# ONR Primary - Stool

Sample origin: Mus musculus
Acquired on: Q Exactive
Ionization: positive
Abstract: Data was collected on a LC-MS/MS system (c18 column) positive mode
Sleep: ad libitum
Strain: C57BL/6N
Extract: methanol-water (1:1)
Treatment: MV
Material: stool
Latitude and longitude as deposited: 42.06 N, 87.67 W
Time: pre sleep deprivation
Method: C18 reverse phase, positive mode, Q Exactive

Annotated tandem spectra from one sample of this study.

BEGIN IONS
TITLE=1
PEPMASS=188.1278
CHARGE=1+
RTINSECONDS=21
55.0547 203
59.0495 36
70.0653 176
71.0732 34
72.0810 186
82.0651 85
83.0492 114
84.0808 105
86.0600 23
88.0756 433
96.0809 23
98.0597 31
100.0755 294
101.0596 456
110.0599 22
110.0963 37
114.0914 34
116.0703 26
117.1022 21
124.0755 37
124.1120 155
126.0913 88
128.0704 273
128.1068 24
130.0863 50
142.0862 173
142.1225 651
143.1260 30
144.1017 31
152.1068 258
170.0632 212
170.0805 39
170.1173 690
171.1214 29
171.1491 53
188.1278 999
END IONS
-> C9H18NO3+; most likely C9H17NO3 as [M+H]+. No structure assigned. Estimated probability 0.84.
Peaks:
- 55.0547 = C4H7+ loss of C5H11NO3
- 59.0495 = C3H7O+ loss of C6H11NO2
- 70.0653 = C4H8N+ loss of C5H10O3
- 72.0810 = C4H10N+ loss of C5H8O3
- 82.0651 = C5H8N+ loss of C4H10O3
- 83.0492 = C5H7O+ loss of C4H11NO2
- 84.0808 = C5H10N+ loss of C4H8O3
- 88.0756 = C4H10NO+ loss of C5H8O2
- 98.0597 = C5H8NO+ loss of C4H10O2
- 100.0755 = C5H10NO+ loss of C4H8O2
- 101.0596 = C5H9O2+ loss of C4H9NO
- 110.0963 = C7H12N+ loss of C2H6O3
- 114.0914 = C6H12NO+ loss of C3H6O2
- 124.0755 = C7H10NO+ loss of C2H8O2
- 124.1120 = C8H14N+ loss of CH2O2 + H2O
- 126.0913 = C7H12NO+ loss of C2H6O2
- 128.0704 = C6H10NO2+ loss of C3H8O
- 130.0863 = C6H12NO2+ loss of C3H6O
- 142.0862 = C7H12NO2+ loss of C2H6O
- 142.1225 = C8H16NO+ loss of CH2O2
- 144.1017 = C7H14NO2+ loss of C2H4O
- 152.1068 = C9H14NO+ loss of 2 H2O
- 170.1173 = C9H16NO2+ loss of H2O
- 188.1278 = precursor

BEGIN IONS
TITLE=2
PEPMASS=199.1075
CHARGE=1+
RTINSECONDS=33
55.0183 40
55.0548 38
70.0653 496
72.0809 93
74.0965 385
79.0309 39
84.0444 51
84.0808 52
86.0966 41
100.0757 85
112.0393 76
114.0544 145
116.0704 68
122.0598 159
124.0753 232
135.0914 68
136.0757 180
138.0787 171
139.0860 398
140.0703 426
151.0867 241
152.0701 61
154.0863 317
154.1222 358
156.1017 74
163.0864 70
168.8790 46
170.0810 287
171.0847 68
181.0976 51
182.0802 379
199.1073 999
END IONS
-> C9H15N2O3+; most likely C9H14N2O3 as [M+H]+. No structure assigned. Estimated probability 0.70.
Peaks:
- 55.0183 = C3H3O+ loss of C6H12N2O2
- 55.0548 = C4H7+ loss of C5H8N2O3
- 70.0653 = C4H8N+ loss of C5H7NO3
- 72.0809 = C4H10N+ loss of C5H5NO3
- 74.0965 = C4H12N+ loss of C5H3NO3
- 84.0444 = C4H6NO+ loss of C5H9NO2
- 84.0808 = C5H10N+ loss of C4H5NO3
- 86.0966 = C5H12N+ loss of C4H3NO3
- 100.0757 = C5H10NO+ loss of C4H5NO2
- 112.0393 = C5H6NO2+ loss of C4H9NO
- 114.0544 = C5H8NO2+ loss of C4H7NO
- 116.0704 = C5H10NO2+ loss of C4H5NO
- 122.0598 = C7H8NO+ loss of C2H7NO2
- 124.0753 = C7H10NO+ loss of C2H5NO2
- 135.0914 = C8H11N2+ loss of CH2O2 + H2O
- 136.0757 = C8H10NO+ loss of CH5NO2
- 138.0787 = C7H10N2O+•
- 139.0860 = C7H11N2O+ loss of C2H4O2
- 140.0703 = C7H10NO2+ loss of C2H5NO
- 151.0867 = C8H11N2O+ loss of CH4O2
- 152.0701 = C8H10NO2+ loss of CH5NO
- 154.0863 = C8H12NO2+ loss of CH3NO
- 156.1017 = C8H14NO2+ loss of HNCO
- 163.0864 = C9H11N2O+ loss of 2 H2O
- 170.0810 = C8H12NO3+ loss of CH3N
- 181.0976 = C9H13N2O2+ loss of H2O
- 182.0802 = C9H12NO3+ loss of NH3
- 199.1073 = precursor

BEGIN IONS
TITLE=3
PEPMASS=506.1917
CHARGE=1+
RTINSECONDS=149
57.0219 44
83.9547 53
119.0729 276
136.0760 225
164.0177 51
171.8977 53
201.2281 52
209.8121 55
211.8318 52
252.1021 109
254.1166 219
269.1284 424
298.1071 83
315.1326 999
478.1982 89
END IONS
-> C27H28N3O7+; most likely C27H27N3O7 as [M+H]+. No structure assigned. Class: Carboxylic acids and derivatives. Estimated probability 0.94.
Peaks:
- 119.0729 = C8H9N+•
- 136.0760 = C8H10NO+
- 252.1021 = C16H14NO2+
- 254.1166 = C16H16NO2+
- 269.1284 = C16H17N2O2+
- 298.1071 = C17H16NO4+
- 315.1326 = C17H19N2O4+ loss of C10H9NO3
- 478.1982 = C26H28N3O6+ loss of CO

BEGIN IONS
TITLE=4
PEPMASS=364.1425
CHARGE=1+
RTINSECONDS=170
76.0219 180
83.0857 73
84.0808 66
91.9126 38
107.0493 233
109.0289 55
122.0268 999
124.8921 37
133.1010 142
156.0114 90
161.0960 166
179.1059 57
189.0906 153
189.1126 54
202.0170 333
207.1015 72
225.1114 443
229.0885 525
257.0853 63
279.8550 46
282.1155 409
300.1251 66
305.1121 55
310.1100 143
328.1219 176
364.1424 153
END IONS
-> C15H26NO7S+; most likely C15H25NO7S as [M+H]+. No structure assigned. Class: Carboxylic acids and derivatives. Estimated probability 0.95.
Peaks:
- 76.0219 = C2H6NS+
- 83.0857 = C6H11+
- 84.0808 = C5H10N+
- 107.0493 = C7H7O+
- 109.0289 = C6H5O2+
- 122.0268 = C3H8NO2S+
- 133.1010 = C10H13+
- 156.0114 = C6H6NO2S+
- 161.0960 = C11H13O+
- 179.1059 = C11H15O2+ loss of C4H11NO5S
- 189.0906 = C12H13O2+ loss of C3H13NO5S
- 189.1126 = C9H17O4+ loss of C6H9NO3S
- 202.0170 = C7H8NO4S+ loss of C8H18O3
- 207.1015 = C12H15O3+ loss of C3H11NO4S
- 225.1114 = C12H17O4+ loss of C3H9NO3S
- 229.0885 = C11H17O3S+ loss of C4H9NO4
- 282.1155 = C14H20NO3S+ loss of CH6O4
- 300.1251 = C14H22NO4S+ loss of CH2O2 + H2O
- 310.1100 = C15H20NO4S+ loss of 3 H2O
- 328.1219 = C15H22NO5S+ loss of 2 H2O
- 364.1424 = precursor

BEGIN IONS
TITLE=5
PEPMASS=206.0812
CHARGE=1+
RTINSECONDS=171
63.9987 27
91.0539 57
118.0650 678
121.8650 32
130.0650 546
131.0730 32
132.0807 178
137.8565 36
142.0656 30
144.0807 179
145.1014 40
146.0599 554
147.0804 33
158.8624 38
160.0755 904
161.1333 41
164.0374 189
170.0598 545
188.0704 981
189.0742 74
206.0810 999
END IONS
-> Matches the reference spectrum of Indolelactic acid. Formula C11H11NO3, ion [M+H]+, structure c1ccc2[nH]cc(CC(O)C(=O)O)c2c1. Isomers are not excluded. Belongs to Indoles and derivatives.
Peaks:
- 118.0650 = C8H8N+ (*c1c[nH]c2ccccc12)
- 130.0650 = C9H8N+ indolylmethyl (quinolinium)
- 132.0807 = C9H10N+ (*Cc1c[nH]c2ccccc12)
- 142.0656 = C10H8N+ loss of CH2O2 + H2O
- 144.0807 = C10H10N+ loss of CH2O3
- 146.0599 = C9H8NO+ loss of C2H4O2
- 160.0755 = C10H10NO+ loss of CH2O2
- 170.0598 = C11H8NO+ loss of 2 H2O
- 188.0704 = C11H10NO2+ loss of H2O
- 206.0810 = precursor

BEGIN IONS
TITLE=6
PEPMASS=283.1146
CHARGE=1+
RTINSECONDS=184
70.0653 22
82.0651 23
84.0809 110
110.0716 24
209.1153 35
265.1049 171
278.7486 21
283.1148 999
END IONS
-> C10H15N6O4+ fits the precursor and fragments; [M+H]+ of C10H14N6O4. Structure not assigned.
Peaks:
- 70.0653 = C4H8N+
- 82.0651 = C5H8N+
- 84.0809 = C5H10N+ loss of C5H5N5O4
- 110.0716 = C5H8N3+ loss of C5H7N3O4
- 265.1049 = C10H13N6O3+ loss of H2O
- 283.1148 = precursor

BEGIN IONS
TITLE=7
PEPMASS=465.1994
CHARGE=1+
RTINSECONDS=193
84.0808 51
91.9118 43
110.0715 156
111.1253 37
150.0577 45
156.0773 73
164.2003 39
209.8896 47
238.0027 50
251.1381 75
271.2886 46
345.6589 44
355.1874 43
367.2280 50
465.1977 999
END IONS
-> Composition C24H30N2NaO6+; not identified further. This ion alone may not settle the call. Estimated probability 0.93.
Peaks:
- 84.0808 = C5H10N+
- 156.0773 = C9H11NNa+
- 251.1381 = C13H19N2O3+
- 465.1977 = precursor

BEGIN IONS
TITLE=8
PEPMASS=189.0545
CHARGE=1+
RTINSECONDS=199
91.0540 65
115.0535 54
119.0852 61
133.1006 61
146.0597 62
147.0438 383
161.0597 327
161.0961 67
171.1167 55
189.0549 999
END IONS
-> Composition C11H9O3+; not identified further. Estimated probability 0.98.
Peaks:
- 91.0540 = C7H7+ loss of C4H2O3
- 115.0535 = C9H7+ loss of C2H2O3
- 147.0438 = C9H7O2+ loss of C2H2O
- 161.0597 = C10H9O2+ loss of CO
- 189.0549 = precursor

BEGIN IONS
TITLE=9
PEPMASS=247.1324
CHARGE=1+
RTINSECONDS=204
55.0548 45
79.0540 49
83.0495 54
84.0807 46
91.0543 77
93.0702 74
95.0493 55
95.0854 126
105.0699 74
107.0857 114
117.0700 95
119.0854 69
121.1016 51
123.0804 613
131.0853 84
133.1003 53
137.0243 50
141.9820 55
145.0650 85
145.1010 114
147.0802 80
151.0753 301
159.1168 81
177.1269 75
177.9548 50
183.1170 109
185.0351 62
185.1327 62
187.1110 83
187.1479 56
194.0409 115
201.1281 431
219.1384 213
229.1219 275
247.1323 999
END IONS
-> Composition C15H19O3+; not identified further. Estimated probability 1.00.
Peaks:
- 55.0548 = C4H7+ loss of C11H12O3
- 79.0540 = C6H7+ loss of C9H12O3
- 83.0495 = C5H7O+ loss of C10H12O2
- 91.0543 = C7H7+ loss of C8H12O3
- 93.0702 = C7H9+ loss of C8H10O3
- 95.0493 = C6H7O+ loss of C9H12O2
- 95.0854 = C7H11+ loss of C8H8O3
- 105.0699 = C8H9+ loss of C7H10O3
- 107.0857 = C8H11+ loss of C7H8O3
- 117.0700 = C9H9+ loss of C6H10O3
- 119.0854 = C9H11+ loss of C6H8O3
- 121.1016 = C9H13+ loss of C6H6O3
- 123.0804 = C8H11O+ loss of C7H8O2
- 131.0853 = C10H11+ loss of C5H8O3
- 133.1003 = C10H13+ loss of C5H6O3
- 145.0650 = C10H9O+ loss of C5H10O2
- 145.1010 = C11H13+ loss of C4H6O3
- 147.0802 = C10H11O+ loss of C5H8O2
- 151.0753 = C9H11O2+ loss of C6H8O
- 159.1168 = C12H15+ loss of C3H4O3
- 177.1269 = C12H17O+ loss of C3H2O2
- 183.1170 = C14H15+ loss of CH2O2 + H2O
- 185.1327 = C14H17+ loss of CH2O3
- 187.1110 = C13H15O+ loss of C2H4O2
- 201.1281 = C14H17O+ loss of CH2O2
- 219.1384 = C14H19O2+ loss of CO
- 229.1219 = C15H17O2+ loss of H2O
- 247.1323 = precursor

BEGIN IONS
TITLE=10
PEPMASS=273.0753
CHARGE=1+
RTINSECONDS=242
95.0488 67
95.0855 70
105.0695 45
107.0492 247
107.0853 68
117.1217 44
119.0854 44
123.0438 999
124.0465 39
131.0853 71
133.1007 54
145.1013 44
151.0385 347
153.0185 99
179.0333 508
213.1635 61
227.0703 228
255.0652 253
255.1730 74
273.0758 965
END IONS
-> C15H13O5+; most likely C15H12O5 as [M+H]+. No structure assigned. Class: Isoflavonoids. Estimated probability 0.98.
Chance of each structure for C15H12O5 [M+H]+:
- BIDD:ER0071, O=C1c2c(O)cc(O)cc2OCC1c1ccc(O)cc1: 0.52
- 6-Hydroxydihydrodaidzein, O=C1c2cc(O)c(O)cc2OCC1c1ccc(O)cc1: 0.18
- 8-Hydroxydihydrodaidzein, O=C1c2ccc(O)c(O)c2OCC1c1ccc(O)cc1: 0.05
- 7,8-dihydroxy-3-(4-hydroxyphenyl)-3,4-dihydrochromen-2-one, O=C1Oc2c(ccc(O)c2O)CC1c1ccc(O)cc1: 0.04
- something else: 0.21
Peaks:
- 95.0488 = C6H7O+ loss of C9H6O4
- 105.0695 = C8H9+ loss of C7H4O5
- 107.0492 = C7H7O+ loss of C8H6O4
- 123.0438 = C7H7O2+ loss of C8H6O3
- 151.0385 = C8H7O3+ loss of C7H6O2
- 153.0185 = C7H5O4+ loss of C8H8O
- 179.0333 = C9H7O4+ loss of C6H6O
- 227.0703 = C14H11O3+ loss of CH2O2
- 255.0652 = C15H11O4+ loss of H2O
- 273.0758 = precursor

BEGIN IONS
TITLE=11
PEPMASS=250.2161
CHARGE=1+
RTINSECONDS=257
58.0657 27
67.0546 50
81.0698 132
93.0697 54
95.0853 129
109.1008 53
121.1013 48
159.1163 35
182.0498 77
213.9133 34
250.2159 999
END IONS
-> Composition C16H28NO+; not identified further. Estimated probability 0.97.
Chance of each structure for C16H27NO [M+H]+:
- 1-formamido-abeo-pupukeanane, CC(C)C1CC2(C)C3CCC(C)(NC=O)C2CC13: 0.16
- C=C(C)C1CCC2(C)CCCC(C)(NC=O)C2C1: 0.07
- CC1CCC2C1C1C(CCC2(C)NC=O)C1(C)C: 0.06
- CC1=CC2C(C(C)C)CCC(C)(NC=O)C2CC1: 0.05
- Axamide 1, C=C1CCCC2(C)CCC(C(NC=O)C(C)C)C12: 0.03
- something else: 0.63
Peaks:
- 58.0657 = C3H8N+ loss of C13H20O
- 67.0546 = C5H7+ loss of C11H21NO
- 81.0698 = C6H9+ loss of C10H19NO
- 93.0697 = C7H9+ loss of C9H19NO
- 95.0853 = C7H11+ loss of C9H17NO
- 109.1008 = C8H13+ loss of C8H15NO
- 121.1013 = C9H13+ loss of C7H15NO
- 250.2159 = precursor

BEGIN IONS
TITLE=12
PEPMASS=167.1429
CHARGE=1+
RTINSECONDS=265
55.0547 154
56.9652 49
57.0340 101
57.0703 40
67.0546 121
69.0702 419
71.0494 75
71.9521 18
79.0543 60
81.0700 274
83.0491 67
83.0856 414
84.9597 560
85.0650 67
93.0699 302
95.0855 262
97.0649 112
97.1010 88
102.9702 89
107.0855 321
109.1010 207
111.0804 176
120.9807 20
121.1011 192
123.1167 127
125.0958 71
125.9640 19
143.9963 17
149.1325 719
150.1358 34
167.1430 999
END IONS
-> Composition C11H19O+; not identified further. Estimated probability 1.00.
Peaks:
- 55.0547 = C4H7+ loss of C7H12O
- 57.0340 = C3H5O+ loss of C8H14
- 57.0703 = C4H9+ loss of C7H10O
- 67.0546 = C5H7+ loss of C6H12O
- 69.0702 = C5H9+ loss of C6H10O
- 71.0494 = C4H7O+ loss of C7H12
- 79.0543 = C6H7+ loss of C5H12O
- 81.0700 = C6H9+ loss of C5H10O
- 83.0491 = C5H7O+ loss of C6H12
- 83.0856 = C6H11+ loss of C5H8O
- 85.0650 = C5H9O+ loss of C6H10
- 93.0699 = C7H9+ loss of C4H10O
- 95.0855 = C7H11+ loss of C4H8O
- 97.0649 = C6H9O+ loss of C5H10
- 97.1010 = C7H13+ loss of C4H6O
- 107.0855 = C8H11+ loss of C3H8O
- 109.1010 = C8H13+ loss of C3H6O
- 111.0804 = C7H11O+ loss of C4H8
- 121.1011 = C9H13+ loss of C2H6O
- 123.1167 = C9H15+ loss of C2H4O
- 125.0958 = C8H13O+ loss of C3H6
- 149.1325 = C11H17+ loss of H2O
- 167.1430 = precursor

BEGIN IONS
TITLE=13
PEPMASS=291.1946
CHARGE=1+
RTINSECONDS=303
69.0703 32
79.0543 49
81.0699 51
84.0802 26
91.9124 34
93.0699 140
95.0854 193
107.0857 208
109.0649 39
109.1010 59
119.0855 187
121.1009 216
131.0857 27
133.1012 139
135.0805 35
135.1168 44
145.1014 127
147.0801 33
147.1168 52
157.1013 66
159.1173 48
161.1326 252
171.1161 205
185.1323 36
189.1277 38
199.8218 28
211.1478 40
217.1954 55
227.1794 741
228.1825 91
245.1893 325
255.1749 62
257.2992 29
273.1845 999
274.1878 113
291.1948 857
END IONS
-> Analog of Haageanolide (C=C1C(=O)OC2C=C(C)CCC=C(C)C(O)CC12); mass difference +42.0470, +C3H6. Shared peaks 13, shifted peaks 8. So [M+H]+ of C18H26O3. The scaffold is a hypothesis.
Peaks:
- 81.0699 = C6H9+
- 93.0699 = C7H9+ loss of C11H18O3
- 95.0854 = C7H11+ loss of C11H16O3
- 107.0857 = C8H11+ loss of C10H16O3
- 119.0855 = C9H11+ loss of C9H16O3
- 121.1009 = C9H13+ loss of C9H14O3
- 131.0857 = C10H11+ loss of C8H16O3
- 133.1012 = C10H13+ loss of C8H14O3
- 135.1168 = C10H15+ loss of C8H12O3
- 145.1014 = C11H13+ loss of C7H14O3
- 147.0801 = C10H11O+ loss of C8H16O2
- 147.1168 = C11H15+ loss of C7H12O3
- 157.1013 = C12H13+ loss of C6H14O3
- 159.1173 = C12H15+ loss of C6H12O3
- 161.1326 = C12H17+ loss of C6H10O3
- 185.1323 = C14H17+ loss of C4H10O3
- 189.1277 = C13H17O+ loss of C5H10O2
- 217.1954 = C16H25+ loss of C2H2O3
- 227.1794 = C17H23+ loss of CH2O2 + H2O
- 245.1893 = C17H25O+ loss of CH2O2
- 255.1749 = C18H23O+ loss of 2 H2O
- 273.1845 = C18H25O2+ loss of H2O
- 291.1948 = precursor

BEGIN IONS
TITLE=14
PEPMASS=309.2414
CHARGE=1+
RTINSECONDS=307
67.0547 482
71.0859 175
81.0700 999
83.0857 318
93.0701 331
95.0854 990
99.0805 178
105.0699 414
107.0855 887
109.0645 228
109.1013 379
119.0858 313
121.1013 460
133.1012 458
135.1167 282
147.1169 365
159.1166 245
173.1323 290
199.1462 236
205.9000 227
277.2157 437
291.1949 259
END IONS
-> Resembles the [M+H-H2O]+ spectrum of FA 18:2;O (m/z 279.2319); the precursor differs by +CH2O. (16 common, 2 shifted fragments) That gives C19H33O3+. The scaffold is a hypothesis.
Peaks:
- 67.0547 = C5H7+
- 71.0859 = C5H11+
- 81.0700 = C6H9+
- 83.0857 = C6H11+
- 93.0701 = C7H9+
- 95.0854 = C7H11+
- 99.0805 = C6H11O+
- 105.0699 = C8H9+
- 107.0855 = C8H11+
- 109.0645 = C7H9O+
- 109.1013 = C8H13+
- 119.0858 = C9H11+ loss of C10H22O3
- 121.1013 = C9H13+ loss of C10H20O3
- 133.1012 = C10H13+ loss of C9H20O3
- 135.1167 = C10H15+ loss of C9H18O3
- 147.1169 = C11H15+ loss of C8H18O3
- 159.1166 = C12H15+ loss of C7H18O3

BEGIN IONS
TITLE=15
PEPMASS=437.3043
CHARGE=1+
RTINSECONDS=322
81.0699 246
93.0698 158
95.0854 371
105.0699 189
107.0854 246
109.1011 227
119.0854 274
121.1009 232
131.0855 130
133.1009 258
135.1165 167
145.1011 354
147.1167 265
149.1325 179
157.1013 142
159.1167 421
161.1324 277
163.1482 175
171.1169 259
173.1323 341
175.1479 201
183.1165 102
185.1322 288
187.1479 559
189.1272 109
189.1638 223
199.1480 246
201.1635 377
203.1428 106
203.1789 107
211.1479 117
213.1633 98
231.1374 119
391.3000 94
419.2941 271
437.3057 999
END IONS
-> Level 3: related to the [M+H-H2O]+ ion of a known compound, C=C(C)C1CCC2(C(=O)O)CCC3(C)C(CCC4C5(C)CCC(=O)C(C)(C)C5C(O)CC43C)C12, with -CH4 (-16.0313 Da). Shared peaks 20, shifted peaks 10. That gives C29H41O3+. The link is tentative.
Peaks:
- 81.0699 = C6H9+
- 93.0698 = C7H9+
- 105.0699 = C8H9+
- 107.0854 = C8H11+
- 109.1011 = C8H13+
- 119.0854 = C9H11+
- 121.1009 = C9H13+
- 131.0855 = C10H11+
- 133.1009 = C10H13+
- 135.1165 = C10H15+
- 145.1011 = C11H13+
- 147.1167 = C11H15+
- 149.1325 = C11H17+
- 157.1013 = C12H13+
- 159.1167 = C12H15+
- 161.1324 = C12H17+
- 163.1482 = C12H19+
- 171.1169 = C13H15+
- 173.1323 = C13H17+
- 175.1479 = C13H19+
- 185.1322 = C14H17+
- 187.1479 = C14H19+
- 189.1272 = C13H17O+
- 189.1638 = C14H21+
- 199.1480 = C15H19+
- 201.1635 = C15H21+
- 203.1428 = C14H19O+
- 203.1789 = C15H23+
- 211.1479 = C16H19+
- 213.1633 = C16H21+
- 391.3000 = C28H39O+ loss of CH2O2
- 437.3057 = precursor

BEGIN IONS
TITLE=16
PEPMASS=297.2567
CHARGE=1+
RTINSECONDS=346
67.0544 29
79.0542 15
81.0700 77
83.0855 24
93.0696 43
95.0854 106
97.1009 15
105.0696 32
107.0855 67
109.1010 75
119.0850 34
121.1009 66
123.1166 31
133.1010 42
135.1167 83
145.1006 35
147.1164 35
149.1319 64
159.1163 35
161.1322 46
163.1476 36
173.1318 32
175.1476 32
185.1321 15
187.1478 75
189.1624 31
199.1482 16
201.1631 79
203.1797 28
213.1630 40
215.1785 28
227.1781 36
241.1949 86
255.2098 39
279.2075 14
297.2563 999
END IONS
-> Composition C22H33+; not identified further. Estimated probability 0.94.
Peaks:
- 67.0544 = C5H7+
- 79.0542 = C6H7+
- 81.0700 = C6H9+
- 83.0855 = C6H11+
- 93.0696 = C7H9+
- 95.0854 = C7H11+
- 97.1009 = C7H13+
- 105.0696 = C8H9+ loss of C14H24
- 107.0855 = C8H11+ loss of C14H22
- 109.1010 = C8H13+ loss of C14H20
- 119.0850 = C9H11+ loss of C13H22
- 121.1009 = C9H13+ loss of C13H20
- 123.1166 = C9H15+ loss of C13H18
- 133.1010 = C10H13+ loss of C12H20
- 135.1167 = C10H15+ loss of C12H18
- 145.1006 = C11H13+ loss of C11H20
- 147.1164 = C11H15+ loss of C11H18
- 149.1319 = C11H17+ loss of C11H16
- 159.1163 = C12H15+ loss of C10H18
- 161.1322 = C12H17+ loss of C10H16
- 163.1476 = C12H19+ loss of C10H14
- 173.1318 = C13H17+ loss of C9H16
- 175.1476 = C13H19+ loss of C9H14
- 185.1321 = C14H17+ loss of C8H16
- 187.1478 = C14H19+ loss of C8H14
- 199.1482 = C15H19+ loss of C7H14
- 201.1631 = C15H21+ loss of C7H12
- 203.1797 = C15H23+ loss of C7H10
- 213.1630 = C16H21+ loss of C6H12
- 215.1785 = C16H23+ loss of C6H10
- 241.1949 = C18H25+ loss of C4H8
- 255.2098 = C19H27+ loss of C3H6
- 297.2563 = precursor

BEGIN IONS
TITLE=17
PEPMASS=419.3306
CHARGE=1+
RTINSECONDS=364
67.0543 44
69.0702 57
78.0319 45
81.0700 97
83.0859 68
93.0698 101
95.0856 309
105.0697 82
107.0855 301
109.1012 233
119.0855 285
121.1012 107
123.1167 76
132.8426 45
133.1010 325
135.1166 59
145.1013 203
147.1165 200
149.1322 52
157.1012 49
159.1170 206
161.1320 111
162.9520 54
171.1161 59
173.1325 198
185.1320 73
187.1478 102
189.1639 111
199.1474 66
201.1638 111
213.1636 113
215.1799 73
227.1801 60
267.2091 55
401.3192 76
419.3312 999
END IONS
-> Tentative composition C30H43O+. Estimated probability 0.76.
Peaks:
- 67.0543 = C5H7+
- 69.0702 = C5H9+
- 81.0700 = C6H9+
- 83.0859 = C6H11+
- 93.0698 = C7H9+
- 95.0856 = C7H11+
- 105.0697 = C8H9+
- 107.0855 = C8H11+
- 109.1012 = C8H13+
- 119.0855 = C9H11+
- 121.1012 = C9H13+
- 123.1167 = C9H15+
- 133.1010 = C10H13+
- 135.1166 = C10H15+
- 145.1013 = C11H13+
- 147.1165 = C11H15+
- 149.1322 = C11H17+
- 157.1012 = C12H13+
- 159.1170 = C12H15+
- 161.1320 = C12H17+
- 171.1161 = C13H15+
- 173.1325 = C13H17+
- 185.1320 = C14H17+
- 187.1478 = C14H19+
- 189.1639 = C14H21+
- 199.1474 = C15H19+
- 201.1638 = C15H21+
- 213.1636 = C16H21+
- 215.1799 = C16H23+
- 227.1801 = C17H23+ loss of C13H20O
- 401.3192 = C30H41+ loss of H2O
- 419.3312 = precursor

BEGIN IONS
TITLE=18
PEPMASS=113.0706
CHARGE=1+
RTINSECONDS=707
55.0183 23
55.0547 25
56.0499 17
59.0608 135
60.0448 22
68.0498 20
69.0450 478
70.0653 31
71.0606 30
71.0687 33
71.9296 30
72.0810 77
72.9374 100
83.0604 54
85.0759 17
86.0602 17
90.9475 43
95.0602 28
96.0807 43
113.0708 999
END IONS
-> C5H9N2O+; most likely C5H8N2O as [M+H]+. No structure assigned. Estimated probability 0.90.
Chance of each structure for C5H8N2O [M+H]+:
- OCCn1ccnc1: 0.18
- something else: 0.82
Peaks:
- 55.0183 = C3H3O+ loss of C2H6N2
- 55.0547 = C4H7+ loss of CH2N2O
- 59.0608 = C2H7N2+ loss of C3H2O
- 60.0448 = C2H6NO+ loss of C3H3N
- 68.0498 = C4H6N+ loss of CH3NO
- 69.0450 = C3H5N2+ loss of C2H4O
- 70.0653 = C4H8N+ loss of HNCO
- 71.0606 = C3H7N2+ loss of C2H2O
- 83.0604 = C4H7N2+ loss of CH2O
- 95.0602 = C5H7N2+ loss of H2O
- 113.0708 = precursor

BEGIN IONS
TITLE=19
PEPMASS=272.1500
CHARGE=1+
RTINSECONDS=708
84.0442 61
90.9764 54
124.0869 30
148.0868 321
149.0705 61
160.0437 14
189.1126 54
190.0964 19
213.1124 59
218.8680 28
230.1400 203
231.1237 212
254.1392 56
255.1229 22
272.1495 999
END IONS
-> Composition C14H18N5O+; not identified further. This ion alone may not settle the call. Estimated probability 0.95.
Peaks:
- 84.0442 = C4H6NO+ loss of C10H12N4
- 124.0869 = C6H10N3+ loss of C8H8N2O
- 148.0868 = C8H10N3+ loss of C6H8N2O
- 149.0705 = C8H9N2O+ loss of C6H9N3
- 189.1126 = C10H13N4+ loss of C4H5NO
- 190.0964 = C10H12N3O+ loss of C4H6N2
- 213.1124 = C12H13N4+ loss of C2H5NO
- 230.1400 = C12H16N5+ loss of C2H2O
- 231.1237 = C12H15N4O+ loss of C2H3N
- 254.1392 = C14H16N5+ loss of H2O
- 255.1229 = C14H15N4O+ loss of NH3
- 272.1495 = precursor
